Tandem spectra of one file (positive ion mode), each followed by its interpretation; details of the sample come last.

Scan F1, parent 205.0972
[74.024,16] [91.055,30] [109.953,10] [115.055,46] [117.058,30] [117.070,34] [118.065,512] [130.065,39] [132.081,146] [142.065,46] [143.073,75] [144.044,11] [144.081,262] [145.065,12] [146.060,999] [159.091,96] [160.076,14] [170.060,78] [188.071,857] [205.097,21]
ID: Tryptophan, C11H12N2O2, [M+H]+, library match (level 2). SMILES NC(Cc1c[nH]c2ccccc12)C(=O)O. Compound class: Organoheterocyclic compounds > Indoles and derivatives. Collision energy 27.5.
Fragment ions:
- 205.097 C11H13N2O2+ precursor
- 188.071 C11H10NO2+ (NH3 lost)
- 170.060 C11H8NO+ (H2O + NH3 lost)
- 160.076 C10H10NO+ (CH3NO lost)
- 159.091 C10H11N2+ tryptophan immonium
- 146.060 C9H8NO+ (C2H5NO lost)
- 144.081 C10H10N+ (CH3NO2 lost)
- 142.065 C10H8N+ (CH5NO2 lost)
- 132.081 C9H10N+ (C2H3NO2 lost)
- 130.065 C9H8N+ indolylmethyl (quinolinium)
- 118.065 C8H8N+ (C3H5NO2 lost)
- 117.070 C9H9+ (C2H4N2O2 lost)
- 115.055 C9H7+ (C2H6N2O2 lost)
- 91.055 C7H7+ (C4H6N2O2 lost)
- 74.024 C2H4NO2+ (C9H9N lost)

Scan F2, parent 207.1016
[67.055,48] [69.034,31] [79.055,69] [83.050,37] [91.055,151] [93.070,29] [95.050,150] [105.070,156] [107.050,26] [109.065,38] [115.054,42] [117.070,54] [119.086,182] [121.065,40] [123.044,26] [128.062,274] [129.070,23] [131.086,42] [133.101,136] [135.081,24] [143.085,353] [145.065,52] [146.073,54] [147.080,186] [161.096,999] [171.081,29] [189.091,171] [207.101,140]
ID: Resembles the [M+H]+ spectrum of 7,8-dihydroxy-3,5,7-trimethyl-8,8a-dihydro-1H-isochromen-6(7H)-one (CC1=CC2=C(C)C(=O)C(C)(O)C(O)C2CO1, m/z 225.1121); the precursor differs by -H2O. Ion formula C12H15O3+. The link is tentative. Collision energy 27.5.
Fragment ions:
- 207.101 C12H15O3+ precursor
- 189.091 C12H13O2+ (H2O lost)
- 171.081 C12H11O+ (2 H2O lost)
- 161.096 C11H13O+ (CH2O2 lost)
- 147.080 C10H11O+ (C2H4O2 lost)
- 145.065 C10H9O+ (C2H6O2 lost)
- 143.085 C11H11+ (CH2O2 + H2O lost)
- 135.081 C9H11O+ (C3H4O2 lost)
- 133.101 C10H13+ (C2H2O3 lost)
- 131.086 C10H11+ (C2H4O3 lost)
- 129.070 C10H9+ (C2H6O3 lost)
- 128.062 C10H8+•
- 121.065 C8H9O+ (C4H6O2 lost)
- 119.086 C9H11+ (C3H4O3 lost)
- 117.070 C9H9+ (C3H6O3 lost)
- 115.054 C9H7+ (C3H8O3 lost)
- 109.065 C7H9O+ (C5H6O2 lost)
- 107.050 C7H7O+ (C5H8O2 lost)
- 105.070 C8H9+ (C4H6O3 lost)
- 95.050 C6H7O+ (C6H8O2 lost)
- 93.070 C7H9+ (C5H6O3 lost)
- 91.055 C7H7+ (C5H8O3 lost)
- 79.055 C6H7+ (C6H8O3 lost)

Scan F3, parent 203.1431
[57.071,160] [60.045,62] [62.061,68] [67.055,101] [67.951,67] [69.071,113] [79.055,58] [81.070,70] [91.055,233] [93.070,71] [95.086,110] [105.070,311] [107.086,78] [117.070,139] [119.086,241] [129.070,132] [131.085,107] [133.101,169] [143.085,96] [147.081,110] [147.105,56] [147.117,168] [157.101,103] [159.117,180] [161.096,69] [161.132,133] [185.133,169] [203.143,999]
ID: The ion is C14H19O+. Collision energy 27.5.
Fragment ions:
- 203.143 C14H19O+ precursor
- 185.133 C14H17+ (H2O lost)
- 161.132 C12H17+ (C2H2O lost)
- 161.096 C11H13O+ (C3H6 lost)
- 159.117 C12H15+ (C2H4O lost)
- 157.101 C12H13+ (C2H6O lost)
- 147.117 C11H15+ (C3H4O lost)
- 147.081 C10H11O+ (C4H8 lost)
- 143.085 C11H11+ (C3H8O lost)
- 133.101 C10H13+ (C4H6O lost)
- 131.085 C10H11+ (C4H8O lost)
- 129.070 C10H9+ (C4H10O lost)
- 119.086 C9H11+ (C5H8O lost)
- 117.070 C9H9+ (C5H10O lost)
- 107.086 C8H11+ (C6H8O lost)
- 105.070 C8H9+ (C6H10O lost)
- 95.086 C7H11+ (C7H8O lost)
- 93.070 C7H9+ (C7H10O lost)
- 91.055 C7H7+ (C7H12O lost)
- 81.070 C6H9+ (C8H10O lost)
- 79.055 C6H7+ (C8H12O lost)
- 69.071 C5H9+ (C9H10O lost)
- 67.055 C5H7+ (C9H12O lost)
- 57.071 C4H9+ (C10H10O lost)

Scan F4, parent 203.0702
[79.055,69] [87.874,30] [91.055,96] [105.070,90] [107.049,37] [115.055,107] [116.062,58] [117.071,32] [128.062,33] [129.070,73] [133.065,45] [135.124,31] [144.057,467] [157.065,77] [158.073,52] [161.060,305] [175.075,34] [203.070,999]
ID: The ion is C12H11O3+. Collision energy 27.5.
Fragment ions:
- 203.070 C12H11O3+ precursor
- 161.060 C10H9O2+ (C2H2O lost)
- 158.073 C11H10O+•
- 157.065 C11H9O+ (CH2O2 lost)
- 144.057 C10H8O+•
- 133.065 C9H9O+ (C3H2O2 lost)
- 129.070 C10H9+ (C2H2O3 lost)
- 117.071 C9H9+ (C3H2O3 lost)
- 116.062 C9H8+•
- 115.055 C9H7+ (C3H4O3 lost)
- 107.049 C7H7O+ (C5H4O2 lost)
- 105.070 C8H9+ (C4H2O3 lost)
- 91.055 C7H7+ (C5H4O3 lost)
- 79.055 C6H7+ (C6H4O3 lost)

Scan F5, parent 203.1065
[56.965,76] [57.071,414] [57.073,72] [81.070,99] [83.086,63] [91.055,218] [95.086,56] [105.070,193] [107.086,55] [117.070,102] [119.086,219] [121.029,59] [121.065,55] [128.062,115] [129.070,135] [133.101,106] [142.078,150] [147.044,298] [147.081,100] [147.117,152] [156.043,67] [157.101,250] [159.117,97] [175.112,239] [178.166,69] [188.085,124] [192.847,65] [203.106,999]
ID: The ion is C13H15O2+. Collision energy 27.5.
Fragment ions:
- 203.106 C13H15O2+ precursor
- 175.112 C12H15O+ (CO lost)
- 159.117 C12H15+ (CO2 lost)
- 157.101 C12H13+ (CH2O2 lost)
- 147.117 C11H15+ (C2O2 lost)
- 147.081 C10H11O+ (C3H4O lost)
- 147.044 C9H7O2+ (C4H8 lost)
- 142.078 C11H10+•
- 133.101 C10H13+ (C3H2O2 lost)
- 129.070 C10H9+ (C3H6O2 lost)
- 128.062 C10H8+•
- 121.065 C8H9O+ (C5H6O lost)
- 121.029 C7H5O2+ (C6H10 lost)
- 119.086 C9H11+ (C4H4O2 lost)
- 117.070 C9H9+ (C4H6O2 lost)
- 107.086 C8H11+ (C5H4O2 lost)
- 105.070 C8H9+ (C5H6O2 lost)
- 95.086 C7H11+ (C6H4O2 lost)
- 91.055 C7H7+ (C6H8O2 lost)
- 83.086 C6H11+ (C7H4O2 lost)
- 81.070 C6H9+ (C7H6O2 lost)
- 57.071 C4H9+ (C9H6O2 lost)

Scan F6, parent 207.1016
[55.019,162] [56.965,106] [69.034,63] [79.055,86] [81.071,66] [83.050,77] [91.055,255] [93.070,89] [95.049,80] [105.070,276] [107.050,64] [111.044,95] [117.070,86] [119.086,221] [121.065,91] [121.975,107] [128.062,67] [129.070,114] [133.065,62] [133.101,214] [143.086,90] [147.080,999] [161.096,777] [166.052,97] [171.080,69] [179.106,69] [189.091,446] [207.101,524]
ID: The ion is C12H15O3+. Collision energy 27.5.
Fragment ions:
- 207.101 C12H15O3+ precursor
- 189.091 C12H13O2+ (H2O lost)
- 179.106 C11H15O2+ (CO lost)
- 171.080 C12H11O+ (2 H2O lost)
- 161.096 C11H13O+ (CH2O2 lost)
- 147.080 C10H11O+ (C2H4O2 lost)
- 143.086 C11H11+ (CH2O2 + H2O lost)
- 133.101 C10H13+ (C2H2O3 lost)
- 133.065 C9H9O+ (C3H6O2 lost)
- 129.070 C10H9+ (C2H6O3 lost)
- 121.065 C8H9O+ (C4H6O2 lost)
- 119.086 C9H11+ (C3H4O3 lost)
- 117.070 C9H9+ (C3H6O3 lost)
- 111.044 C6H7O2+ (C6H8O lost)
- 107.050 C7H7O+ (C5H8O2 lost)
- 105.070 C8H9+ (C4H6O3 lost)
- 95.049 C6H7O+ (C6H8O2 lost)
- 93.070 C7H9+ (C5H6O3 lost)
- 91.055 C7H7+ (C5H8O3 lost)
- 83.050 C5H7O+ (C7H8O2 lost)
- 81.071 C6H9+ (C6H6O3 lost)
- 79.055 C6H7+ (C6H8O3 lost)
- 69.034 C4H5O+ (C8H10O2 lost)
- 55.019 C3H3O+ (C9H12O2 lost)

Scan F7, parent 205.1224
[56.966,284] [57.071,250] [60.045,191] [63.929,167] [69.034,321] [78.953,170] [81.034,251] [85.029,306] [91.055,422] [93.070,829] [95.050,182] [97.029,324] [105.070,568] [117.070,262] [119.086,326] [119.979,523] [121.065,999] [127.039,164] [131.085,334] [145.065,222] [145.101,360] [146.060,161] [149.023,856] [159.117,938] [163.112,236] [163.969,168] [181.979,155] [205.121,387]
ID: The ion is C13H17O2+. Collision energy 27.5.
Fragment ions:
- 205.121 C13H17O2+ precursor
- 163.112 C11H15O+ (C2H2O lost)
- 159.117 C12H15+ (CH2O2 lost)
- 145.101 C11H13+ (C2H4O2 lost)
- 145.065 C10H9O+ (C3H8O lost)
- 131.085 C10H11+ (C3H6O2 lost)
- 121.065 C8H9O+ (C5H8O lost)
- 119.086 C9H11+ (C4H6O2 lost)
- 117.070 C9H9+ (C4H8O2 lost)
- 105.070 C8H9+ (C5H8O2 lost)
- 97.029 C5H5O2+ (C8H12 lost)
- 95.050 C6H7O+ (C7H10O lost)
- 93.070 C7H9+ (C6H8O2 lost)
- 91.055 C7H7+ (C6H10O2 lost)
- 85.029 C4H5O2+ (C9H12 lost)
- 81.034 C5H5O+ (C8H12O lost)
- 69.034 C4H5O+ (C9H12O lost)
- 57.071 C4H9+ (C9H8O2 lost)

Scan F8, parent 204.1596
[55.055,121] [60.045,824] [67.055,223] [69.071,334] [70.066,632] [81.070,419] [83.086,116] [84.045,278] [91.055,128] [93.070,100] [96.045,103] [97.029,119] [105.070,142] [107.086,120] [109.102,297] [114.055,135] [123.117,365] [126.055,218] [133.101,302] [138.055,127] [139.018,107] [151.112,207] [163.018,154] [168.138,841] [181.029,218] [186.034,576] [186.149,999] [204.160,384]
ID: Likely formula C10H21NO3 ([M+H]+, ion C10H22NO3+). Collision energy 27.5.
Chance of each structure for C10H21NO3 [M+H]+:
- NCC(O)CCCCCCCC(=O)O (in silico), p=0.07
- not listed, p=0.93
Fragment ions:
- 204.160 C10H22NO3+ precursor
- 186.149 C10H20NO2+ (H2O lost)
- 168.138 C10H18NO+ (2 H2O lost)
- 151.112 C10H15O+ (2 H2O + NH3 lost)
- 133.101 C10H13+ (H9NO3 lost)
- 123.117 C9H15+ (CH7NO3 lost)
- 109.102 C8H13+ (C2H9NO3 lost)
- 107.086 C8H11+ (C2H11NO3 lost)
- 105.070 C8H9+ (C2H13NO3 lost)
- 97.029 C5H5O2+ (C5H17NO lost)
- 96.045 C5H6NO+ (C5H16O2 lost)
- 93.070 C7H9+ (C3H13NO3 lost)
- 91.055 C7H7+ (C3H15NO3 lost)
- 84.045 C4H6NO+ (C6H16O2 lost)
- 83.086 C6H11+ (C4H11NO3 lost)
- 81.070 C6H9+ (C4H13NO3 lost)
- 70.066 C4H8N+ (C6H14O3 lost)
- 69.071 C5H9+ (C5H13NO3 lost)
- 67.055 C5H7+ (C5H15NO3 lost)
- 60.045 C2H6NO+ (C8H16O2 lost)
- 55.055 C4H7+ (C6H15NO3 lost)

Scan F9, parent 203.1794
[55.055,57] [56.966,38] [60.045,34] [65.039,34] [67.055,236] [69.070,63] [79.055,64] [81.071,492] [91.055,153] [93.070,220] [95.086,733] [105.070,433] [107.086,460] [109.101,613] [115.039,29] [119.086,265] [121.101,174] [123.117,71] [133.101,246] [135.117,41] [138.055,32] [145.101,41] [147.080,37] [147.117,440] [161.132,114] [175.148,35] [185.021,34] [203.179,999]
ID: The ion is C15H23+. Collision energy 27.5.
Fragment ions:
- 203.179 C15H23+ precursor
- 175.148 C13H19+ (C2H4 lost)
- 161.132 C12H17+ (C3H6 lost)
- 147.117 C11H15+ (C4H8 lost)
- 145.101 C11H13+ (C4H10 lost)
- 135.117 C10H15+ (C5H8 lost)
- 133.101 C10H13+ (C5H10 lost)
- 123.117 C9H15+ (C6H8 lost)
- 121.101 C9H13+ (C6H10 lost)
- 119.086 C9H11+ (C6H12 lost)
- 109.101 C8H13+ (C7H10 lost)
- 107.086 C8H11+ (C7H12 lost)
- 105.070 C8H9+ (C7H14 lost)
- 95.086 C7H11+ (C8H12 lost)
- 93.070 C7H9+ (C8H14 lost)
- 91.055 C7H7+ (C8H16 lost)
- 81.071 C6H9+ (C9H14 lost)
- 79.055 C6H7+ (C9H16 lost)
- 69.070 C5H9+ (C10H14 lost)
- 67.055 C5H7+ (C10H16 lost)
- 65.039 C5H5+ (C10H18 lost)
- 55.055 C4H7+ (C11H16 lost)

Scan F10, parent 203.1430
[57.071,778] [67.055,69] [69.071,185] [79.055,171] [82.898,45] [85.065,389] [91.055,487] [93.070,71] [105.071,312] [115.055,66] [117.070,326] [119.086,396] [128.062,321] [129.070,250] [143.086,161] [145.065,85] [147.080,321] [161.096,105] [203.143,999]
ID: The ion is C14H19O+. Collision energy 27.5.
Fragment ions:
- 203.143 C14H19O+ precursor
- 161.096 C11H13O+ (C3H6 lost)
- 147.080 C10H11O+ (C4H8 lost)
- 145.065 C10H9O+ (C4H10 lost)
- 143.086 C11H11+ (C3H8O lost)
- 129.070 C10H9+ (C4H10O lost)
- 128.062 C10H8+•
- 119.086 C9H11+ (C5H8O lost)
- 117.070 C9H9+ (C5H10O lost)
- 115.055 C9H7+ (C5H12O lost)
- 105.071 C8H9+ (C6H10O lost)
- 93.070 C7H9+ (C7H10O lost)
- 91.055 C7H7+ (C7H12O lost)
- 85.065 C5H9O+ (C9H10 lost)
- 79.055 C6H7+ (C8H12O lost)
- 69.071 C5H9+ (C9H10O lost)
- 67.055 C5H7+ (C9H12O lost)
- 57.071 C4H9+ (C10H10O lost)

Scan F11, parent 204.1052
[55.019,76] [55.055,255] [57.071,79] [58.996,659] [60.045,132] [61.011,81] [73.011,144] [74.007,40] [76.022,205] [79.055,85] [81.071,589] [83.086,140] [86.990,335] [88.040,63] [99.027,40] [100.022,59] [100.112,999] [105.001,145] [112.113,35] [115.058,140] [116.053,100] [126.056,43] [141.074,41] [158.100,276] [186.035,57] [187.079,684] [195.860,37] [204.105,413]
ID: Likely formula C9H17NO2S ([M+H]+, ion C9H18NO2S+). Likely class: Carboxylic acids and derivatives. Collision energy 27.5.
Chance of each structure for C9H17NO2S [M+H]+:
- 2-pentyl-1,3-thiazolidine-4-carboxylic acid, CCCCCC1NC(C(=O)O)CS1, p=0.27
- 2-pentan-2-yl-1,3-thiazolidine-4-carboxylic acid, CCCC(C)C1NC(C(=O)O)CS1, p=0.12
- CC(C)CCC1NC(C(=O)O)CS1 (in silico), p=0.04
- CCC(C)CC1NC(C(=O)O)CS1 (in silico), p=0.03
- not listed, p=0.54
Fragment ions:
- 204.105 C9H18NO2S+ precursor
- 187.079 C9H15O2S+ (NH3 lost)
- 158.100 C8H16NS+ (CH2O2 lost)
- 141.074 C8H13S+ (CH5NO2 lost)
- 126.056 C6H8NO2+ (C3H10S lost)
- 116.053 C5H10NS+ (C4H8O2 lost)
- 115.058 C6H11S+ (C3H7NO2 lost)
- 105.001 C3H5O2S+ (C6H13N lost)
- 100.112 C6H14N+ (C3H4O2S lost)
- 100.022 C4H6NS+ (C5H12O2 lost)
- 99.027 C5H7S+ (C4H11NO2 lost)
- 88.040 C3H6NO2+ (C6H12S lost)
- 86.990 C3H3OS+ (C6H15NO lost)
- 83.086 C6H11+ (C3H7NO2S lost)
- 81.071 C6H9+ (C3H9NO2S lost)
- 79.055 C6H7+ (C3H11NO2S lost)
- 76.022 C2H6NS+ (C7H12O2 lost)
- 74.007 C2H4NS+ (C7H14O2 lost)
- 73.011 C3H5S+ (C6H13NO2 lost)
- 61.011 C2H5S+ (C7H13NO2 lost)
- 60.045 C2H6NO+ (C7H12OS lost)
- 58.996 C2H3S+ (C7H15NO2 lost)
- 57.071 C4H9+ (C5H9NO2S lost)
- 55.055 C4H7+ (C5H11NO2S lost)
- 55.019 C3H3O+ (C6H15NOS lost)

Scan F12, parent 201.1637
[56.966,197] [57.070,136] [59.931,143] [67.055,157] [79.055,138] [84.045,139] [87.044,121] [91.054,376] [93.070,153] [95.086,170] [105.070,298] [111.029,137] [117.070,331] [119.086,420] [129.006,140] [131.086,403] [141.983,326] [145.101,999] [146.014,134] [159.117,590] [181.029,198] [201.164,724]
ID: The ion is C15H21+. Collision energy 27.5.
Fragment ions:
- 201.164 C15H21+ precursor
- 159.117 C12H15+ (C3H6 lost)
- 145.101 C11H13+ (C4H8 lost)
- 131.086 C10H11+ (C5H10 lost)
- 119.086 C9H11+ (C6H10 lost)
- 117.070 C9H9+ (C6H12 lost)
- 105.070 C8H9+ (C7H12 lost)
- 95.086 C7H11+ (C8H10 lost)
- 93.070 C7H9+ (C8H12 lost)
- 91.054 C7H7+ (C8H14 lost)
- 79.055 C6H7+ (C9H14 lost)
- 67.055 C5H7+ (C10H14 lost)
- 57.070 C4H9+ (C11H12 lost)

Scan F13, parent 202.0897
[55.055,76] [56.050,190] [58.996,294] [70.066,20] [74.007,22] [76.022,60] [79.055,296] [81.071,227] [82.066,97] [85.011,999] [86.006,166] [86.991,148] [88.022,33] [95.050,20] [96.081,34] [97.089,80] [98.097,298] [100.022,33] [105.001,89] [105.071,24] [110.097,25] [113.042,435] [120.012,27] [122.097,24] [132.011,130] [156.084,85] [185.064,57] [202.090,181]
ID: The ion is C9H16NO2S+. Likely class: Carboxylic acids and derivatives. Collision energy 27.5.
Fragment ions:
- 202.090 C9H16NO2S+ precursor
- 185.064 C9H13O2S+ (NH3 lost)
- 156.084 C8H14NS+ (CH2O2 lost)
- 132.011 C4H6NO2S+ (C5H10 lost)
- 113.042 C6H9S+ (C3H7NO2 lost)
- 105.001 C3H5O2S+ (C6H11N lost)
- 98.097 C6H12N+ (C3H4O2S lost)
- 86.991 C3H3OS+ (C6H13NO lost)
- 86.006 C3H4NS+ (C6H12O2 lost)
- 85.011 C4H5S+ (C5H11NO2 lost)
- 82.066 C5H8N+ (C4H8O2S lost)
- 81.071 C6H9+ (C3H7NO2S lost)
- 79.055 C6H7+ (C3H9NO2S lost)
- 76.022 C2H6NS+ (C7H10O2 lost)
- 58.996 C2H3S+ (C7H13NO2 lost)
- 56.050 C3H6N+ (C6H10O2S lost)
- 55.055 C4H7+ (C5H9NO2S lost)

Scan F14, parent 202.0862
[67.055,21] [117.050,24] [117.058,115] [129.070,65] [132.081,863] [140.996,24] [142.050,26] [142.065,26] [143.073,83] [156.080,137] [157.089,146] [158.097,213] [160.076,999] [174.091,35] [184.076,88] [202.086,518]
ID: The ion is C12H12NO2+. Collision energy 27.5.
Fragment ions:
- 202.086 C12H12NO2+ precursor
- 184.076 C12H10NO+ (H2O lost)
- 160.076 C10H10NO+ (C2H2O lost)
- 158.097 C11H12N+ (CO2 lost)
- 157.089 C11H11N+•
- 156.080 C11H10N+ (CH2O2 lost)
- 132.081 C9H10N+ (C3H2O2 lost)
- 129.070 C10H9+ (C2H3NO2 lost)
- 117.058 C8H7N+•

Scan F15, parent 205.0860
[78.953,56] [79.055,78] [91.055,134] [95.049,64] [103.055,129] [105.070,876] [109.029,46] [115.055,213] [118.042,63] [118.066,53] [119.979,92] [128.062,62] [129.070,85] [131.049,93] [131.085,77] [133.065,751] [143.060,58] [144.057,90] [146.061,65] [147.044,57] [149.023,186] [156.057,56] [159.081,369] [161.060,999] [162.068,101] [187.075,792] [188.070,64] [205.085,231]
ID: The ion is C12H13O3+. Collision energy 27.5.
Fragment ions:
- 205.085 C12H13O3+ precursor
- 187.075 C12H11O2+ (H2O lost)
- 162.068 C10H10O2+•
- 161.060 C10H9O2+ (C2H4O lost)
- 159.081 C11H11O+ (CH2O2 lost)
- 149.023 C8H5O3+ (C4H8 lost)
- 147.044 C9H7O2+ (C3H6O lost)
- 133.065 C9H9O+ (C3H4O2 lost)
- 131.085 C10H11+ (C2H2O3 lost)
- 131.049 C9H7O+ (C3H6O2 lost)
- 129.070 C10H9+ (C2H4O3 lost)
- 115.055 C9H7+ (C3H6O3 lost)
- 109.029 C6H5O2+ (C6H8O lost)
- 105.070 C8H9+ (C4H4O3 lost)
- 103.055 C8H7+ (C4H6O3 lost)
- 95.049 C6H7O+ (C6H6O2 lost)
- 91.055 C7H7+ (C5H6O3 lost)
- 79.055 C6H7+ (C6H6O3 lost)

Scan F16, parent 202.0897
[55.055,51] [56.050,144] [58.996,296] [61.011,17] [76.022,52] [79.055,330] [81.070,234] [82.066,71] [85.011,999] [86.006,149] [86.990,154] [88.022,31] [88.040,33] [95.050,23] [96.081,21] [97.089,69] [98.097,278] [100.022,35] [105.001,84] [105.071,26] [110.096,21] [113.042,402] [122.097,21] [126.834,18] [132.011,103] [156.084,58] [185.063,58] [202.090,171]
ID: The ion is C9H16NO2S+. Likely class: Carboxylic acids and derivatives. Collision energy 27.5.
Fragment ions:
- 202.090 C9H16NO2S+ precursor
- 185.063 C9H13O2S+ (NH3 lost)
- 156.084 C8H14NS+ (CH2O2 lost)
- 132.011 C4H6NO2S+ (C5H10 lost)
- 113.042 C6H9S+ (C3H7NO2 lost)
- 105.001 C3H5O2S+ (C6H11N lost)
- 98.097 C6H12N+ (C3H4O2S lost)
- 86.990 C3H3OS+ (C6H13NO lost)
- 86.006 C3H4NS+ (C6H12O2 lost)
- 85.011 C4H5S+ (C5H11NO2 lost)
- 82.066 C5H8N+ (C4H8O2S lost)
- 81.070 C6H9+ (C3H7NO2S lost)
- 79.055 C6H7+ (C3H9NO2S lost)
- 76.022 C2H6NS+ (C7H10O2 lost)
- 58.996 C2H3S+ (C7H13NO2 lost)
- 56.050 C3H6N+ (C6H10O2S lost)
- 55.055 C4H7+ (C5H9NO2S lost)

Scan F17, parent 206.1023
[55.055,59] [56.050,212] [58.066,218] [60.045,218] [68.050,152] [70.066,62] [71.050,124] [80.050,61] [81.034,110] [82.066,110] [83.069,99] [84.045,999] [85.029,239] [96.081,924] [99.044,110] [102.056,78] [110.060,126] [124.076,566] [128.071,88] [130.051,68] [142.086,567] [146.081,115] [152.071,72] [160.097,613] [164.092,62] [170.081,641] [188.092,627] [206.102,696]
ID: Likely formula C8H15NO5 ([M+H]+, ion C8H16NO5+). Likely class: Carboxylic acids and derivatives. Collision energy 27.5.
Fragment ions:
- 206.102 C8H16NO5+ precursor
- 188.092 C8H14NO4+ (H2O lost)
- 170.081 C8H12NO3+ (2 H2O lost)
- 164.092 C6H14NO4+ (C2H2O lost)
- 160.097 C7H14NO3+ (CH2O2 lost)
- 152.071 C8H10NO2+ (3 H2O lost)
- 146.081 C6H12NO3+ (C2H4O2 lost)
- 142.086 C7H12NO2+ (CH2O2 + H2O lost)
- 130.051 C5H8NO3+ (C3H8O2 lost)
- 128.071 C6H10NO2+ (C2H6O3 lost)
- 124.076 C7H10NO+ (CH6O4 lost)
- 110.060 C6H8NO+ (C2H8O4 lost)
- 102.056 C4H8NO2+ (C4H8O3 lost)
- 99.044 C5H7O2+ (C3H9NO3 lost)
- 96.081 C6H10N+ (C2H6O5 lost)
- 85.029 C4H5O2+ (C4H11NO3 lost)
- 84.045 C4H6NO+ (C4H10O4 lost)
- 82.066 C5H8N+ (C3H8O5 lost)
- 81.034 C5H5O+ (C3H11NO4 lost)
- 80.050 C5H6N+ (C3H10O5 lost)
- 71.050 C4H7O+ (C4H9NO4 lost)
- 70.066 C4H8N+ (C4H8O5 lost)
- 68.050 C4H6N+ (C4H10O5 lost)
- 60.045 C2H6NO+ (C6H10O4 lost)
- 58.066 C3H8N+ (C5H8O5 lost)
- 56.050 C3H6N+ (C5H10O5 lost)
- 55.055 C4H7+ (C4H9NO5 lost)

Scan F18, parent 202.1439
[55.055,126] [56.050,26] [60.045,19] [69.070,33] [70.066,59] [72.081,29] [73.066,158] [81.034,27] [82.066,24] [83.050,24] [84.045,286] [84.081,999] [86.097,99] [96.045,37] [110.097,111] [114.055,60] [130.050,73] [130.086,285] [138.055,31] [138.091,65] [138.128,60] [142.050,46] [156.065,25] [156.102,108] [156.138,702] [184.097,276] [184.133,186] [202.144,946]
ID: Level 3: related to the [M+H]+ ion of a known compound, CC(O)CNC(C)C(=O)O, with +C4H6 (+54.0470 Da). Ion C10H20NO3+, neutral C10H19NO3. The formula is firmer than the structure. Collision energy 27.5.
Fragment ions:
- 202.144 C10H20NO3+ precursor
- 184.133 C10H18NO2+ (H2O lost)
- 156.138 C9H18NO+ (CH2O2 lost)
- 156.102 C8H14NO2+ (C2H6O lost)
- 138.128 C9H16N+ (CH2O2 + H2O lost)
- 138.091 C8H12NO+ (C2H8O2 lost)
- 130.086 C6H12NO2+ (C4H8O lost)
- 130.050 C5H8NO3+ (C5H12 lost)
- 84.081 C5H10N+ (C5H10O3 lost)
- 84.045 C4H6NO+ (C6H14O2 lost)
- 72.081 C4H10N+ (C6H10O3 lost)
- 70.066 C4H8N+ (C6H12O3 lost)

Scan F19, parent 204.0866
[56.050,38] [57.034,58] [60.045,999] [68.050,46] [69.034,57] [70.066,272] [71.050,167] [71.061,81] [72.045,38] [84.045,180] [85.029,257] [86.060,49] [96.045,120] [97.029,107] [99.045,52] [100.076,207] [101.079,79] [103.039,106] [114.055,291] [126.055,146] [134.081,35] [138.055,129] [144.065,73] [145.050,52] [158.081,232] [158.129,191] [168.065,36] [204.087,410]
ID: The ion is C8H14NO5+. Collision energy 27.5.
Fragment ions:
- 204.087 C8H14NO5+ precursor
- 158.081 C7H12NO3+ (CH2O2 lost)
- 145.050 C6H9O4+ (C2H5NO lost)
- 144.065 C6H10NO3+ (C2H4O2 lost)
- 138.055 C7H8NO2+ (CH6O3 lost)
- 126.055 C6H8NO2+ (C2H6O3 lost)
- 114.055 C5H8NO2+ (C3H6O3 lost)
- 103.039 C4H7O3+ (C4H7NO2 lost)
- 100.076 C5H10NO+ (C3H4O4 lost)
- 99.045 C5H7O2+ (C3H7NO3 lost)
- 97.029 C5H5O2+ (C3H9NO3 lost)
- 96.045 C5H6NO+ (C3H8O4 lost)
- 86.060 C4H8NO+ (C4H6O4 lost)
- 85.029 C4H5O2+ (C4H9NO3 lost)
- 84.045 C4H6NO+ (C4H8O4 lost)
- 71.050 C4H7O+ (C4H7NO4 lost)
- 70.066 C4H8N+ (C4H6O5 lost)
- 69.034 C4H5O+ (C4H9NO4 lost)
- 68.050 C4H6N+ (C4H8O5 lost)
- 60.045 C2H6NO+ (C6H8O4 lost)
- 57.034 C3H5O+ (C5H9NO4 lost)

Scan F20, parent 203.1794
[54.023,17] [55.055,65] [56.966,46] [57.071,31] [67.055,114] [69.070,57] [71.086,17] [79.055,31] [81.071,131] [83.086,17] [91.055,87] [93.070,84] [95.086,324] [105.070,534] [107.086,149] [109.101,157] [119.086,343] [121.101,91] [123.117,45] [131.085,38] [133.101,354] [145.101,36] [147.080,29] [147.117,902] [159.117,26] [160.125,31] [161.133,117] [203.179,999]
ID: The ion is C15H23+. Collision energy 27.5.
Fragment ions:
- 203.179 C15H23+ precursor
- 161.133 C12H17+ (C3H6 lost)
- 147.117 C11H15+ (C4H8 lost)
- 133.101 C10H13+ (C5H10 lost)
- 131.085 C10H11+ (C5H12 lost)
- 123.117 C9H15+ (C6H8 lost)
- 121.101 C9H13+ (C6H10 lost)
- 119.086 C9H11+ (C6H12 lost)
- 109.101 C8H13+ (C7H10 lost)
- 107.086 C8H11+ (C7H12 lost)
- 105.070 C8H9+ (C7H14 lost)
- 95.086 C7H11+ (C8H12 lost)
- 93.070 C7H9+ (C8H14 lost)
- 91.055 C7H7+ (C8H16 lost)
- 81.071 C6H9+ (C9H14 lost)
- 69.070 C5H9+ (C10H14 lost)
- 67.055 C5H7+ (C10H16 lost)
- 55.055 C4H7+ (C11H16 lost)

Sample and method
Study organism: Ginkgo biloba
Mass spectrometer: Q Exactive
Dataset: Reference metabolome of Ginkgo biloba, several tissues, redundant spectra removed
